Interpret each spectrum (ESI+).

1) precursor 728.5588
1) {67.0550, 2156} (C5H7+)
2) {69.0706, 2107} (C5H9+)
3) {81.0705, 2874} (C6H9+)
4) {83.0862, 1469} (C6H11+)
5) {95.0860, 2800} (C7H11+)
6) {109.1016, 1571} (C8H13+)
7) {184.0736, 3555} (C5H15NO4P+)
8) {294.3156, 2456}
9) {337.2740, 10000} (C21H37O3+)
10) {392.2925, 2194} (C24H40O4+•)
ID: Ion formula C41H79NO7P+; adduct and structure open. Likely class: Glycerophospholipids. (p = 1.00). RT = 1068 s

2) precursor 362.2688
1) {316.2638, 10000} (C21H34NO+ loss of CH2O2)
2) {362.2680, 2471} (C22H36NO3+ (precursor))
ID: Ion formula C22H36NO3+; adduct and structure open. (p = 0.99). RT = 1068 s.
Candidates for C22H35NO3 [M+H]+, with the chance of each: 0.21 CC(C(=O)O)C1CCC2C3CCC4N(C)C(=O)CCC4(C)C3CCC12C | 0.04 CCN1C(=O)C(C)=C2CCC(C)=CCCC3(C)OC3CCC(C)CC21O | 0.75 something else

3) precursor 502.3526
1) {160.0757, 2205} (C10H10NO+)
2) {184.0738, 1207} (C9H12O4+•)
3) {200.1072, 1490} (C13H14NO+)
4) {214.1226, 1069} (C14H16NO+)
5) {339.2906, 1216} (C21H39O3+)
6) {420.3282, 2844} (C29H42NO+ loss of CH6O4)
7) {422.3431, 3228} (C29H44NO+ loss of CH4O4)
8) {438.3368, 1550} (C26H46O5+•)
9) {466.3324, 10000} (C30H44NO3+ loss of 2 H2O)
10) {484.3429, 1671} (C30H46NO4+ loss of H2O)
ID: Ion formula C30H48NO5+; adduct and structure open. (p = 0.98). RT = 1071 s

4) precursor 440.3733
1) {60.0815, 1339} (C3H10N+)
2) {85.0290, 10000} (C4H5O2+)
3) {144.1021, 346}
4) {440.3739, 2126} (C26H50NO4+ (precursor))
ID: Level 3: CAR 19:1 | C26H49NO4 | [M+H]+. The chain is known only by its carbons and double bonds. RT = 1073 s

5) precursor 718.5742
1) {57.0343, 3232} (C3H5O+)
2) {57.0707, 7505} (C4H9+)
3) {69.0706, 850} (C5H9+)
4) {71.0863, 7222} (C5H11+)
5) {81.0704, 748} (C6H9+)
6) {83.0861, 712} (C6H11+)
7) {85.1018, 4785} (C6H13+)
8) {97.1017, 935} (C7H13+)
9) {184.0734, 10000} (C5H15NO4P+)
10) {294.2790, 967}
ID: Lipid: PC O-32:1 (C40H80NO7P, [M+H]+). Only the total of carbons and double bonds is known. RT = 1066 s

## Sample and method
Species: Caenorhabditis elegans
Instrument: Q Exactive HF
Study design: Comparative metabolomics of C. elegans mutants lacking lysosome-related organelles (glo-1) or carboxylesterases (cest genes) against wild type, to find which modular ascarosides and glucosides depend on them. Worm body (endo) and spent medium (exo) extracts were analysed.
Preparation in this study: Methanol extraction of lyophilized worm pellets or spent medium; Vanquish UHPLC, Hypersil GOLD C18, water-acetonitrile with 0.1% formic acid; Q Exactive HF, positive mode, MS2 acquisition.
Run details: material: worm body (endo-metabolome); method: MS2 acquisition: top5; genotype: glo-1 null mutant
Data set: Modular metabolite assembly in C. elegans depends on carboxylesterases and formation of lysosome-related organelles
